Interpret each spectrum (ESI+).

{"title": "S1", "z": "1+", "prec_mz": 373.2851, "mass": [356.2588,61.0400,81.0701,313.2519,121.1010,133.1008,330.2788,147.1166,159.1172,109.1012,175.1482,105.0700,90.9767,173.1324,67.0545,131.0854,135.1166,119.0853], "intensity": [100,62,48,42,32,32,31,31,30,29,29,28,28,25,25,25,24,22], "ann": ["C23H34NO2+ loss of NH3","","C6H9+","C22H33O+ loss of CH4N2O","C9H13+","C10H13+","C22H36NO+ loss of HNCO","C11H15+","C12H15+","C8H13+","C13H19+","C8H9+","","C13H17+","C5H7+","C10H11+","C10H15+","C9H11+"]}
Interpretation: C23H37N2O2+; most likely C23H36N2O2 as [M+H]+. No structure assigned. Elutes at 7.6 min.
Ranked candidates for C23H36N2O2 [M+H]+: CCC=CCC=CCC=CCC=CCC=CCCCCCC(=O)NC(N)=O (in silico) 17% | CC12C=CCC1C1CCC3CCCC(C(C)(C=O)NC(N)=O)C3(C)C1CC2 11% | something else 72%

{"title": "S2", "z": "1+", "prec_mz": 382.3678, "mass": [323.2942,382.3682,69.0702,83.0856,97.1013,95.0856,55.0546,81.0701,324.2974,109.1011,67.0546,135.1167,71.0859,57.0704], "intensity": [100,52,17,14,10,9,9,9,8,6,5,3,3,3], "ann": ["C21H39O2+ loss of C3H9N","C24H48NO2+ precursor","C5H9+","C6H11+","C7H13+","C7H11+","C4H7+","C6H9+","","C8H13+","C5H7+","","",""]}
Interpretation: C24H48NO2+; most likely C24H48NO2 as [M]+. No structure assigned. Likely class: Organonitrogen compounds. Elutes at 7.6 min.

{"title": "S3", "z": "1+", "prec_mz": 396.2876, "mass": [155.0104,98.9841,379.2609,71.0858,57.0704,85.1013,57.0340,336.2969], "intensity": [100,53,16,10,10,7,6,2], "ann": ["C3H8O5P+","H4O4P+","C19H40O5P+ loss of NH3","C5H11+","C4H9+","C6H13+","C3H5O+",""]}
Interpretation: The ion is C19H43NO5P+. Elutes at 7.7 min.
Ranked candidates for C19H39O5P [M+NH4]+: CCCCCCCCCCCCCCCCOCC1COP(=O)(O)O1 18% | something else 82%

{"title": "S4", "z": "1+", "prec_mz": 470.3478, "mass": [84.0445,126.0549,186.0761,103.0389,168.0654,156.0655,95.0856,97.0285,204.0868,57.0703,85.0286,144.0657,71.0860,187.0706,85.1012,81.0699,205.0819,97.1012], "intensity": [100,38,23,13,10,10,9,9,9,9,8,8,7,6,6,6,5,5], "ann": ["C4H6NO+","C6H8NO2+","C8H12NO4+","C4H7O3+","C8H10NO3+","C7H10NO3+","C7H11+","C5H5O2+","C8H14NO5+","C4H9+","C4H5O2+","C6H10NO3+","C5H11+","","C6H13+","C6H9+","","C7H13+"]}
Interpretation: The ion is C26H48NO6+. Elutes at 7.7 min.

{"title": "S5", "z": "1+", "prec_mz": 554.4405, "mass": [340.3212,283.2626,123.1168,102.0913,554.4419,419.2168,347.1956,81.0700,341.3239,115.0390,184.0731,84.0807,104.1069,284.2658,366.3362,62.0604,57.0704,86.0963], "intensity": [100,49,32,31,27,25,14,14,11,6,6,5,4,4,4,3,3,2], "ann": ["C21H42NO2+","C18H35O2+","C9H15+","C5H12NO+","C32H60NO6+ precursor","","","C6H9+","","C5H7O3+","","C5H10N+","C5H14NO+","","","","",""]}
Interpretation: The ion is C32H60NO6+. Likely class: Fatty Acyls. Elutes at 7.7 min.
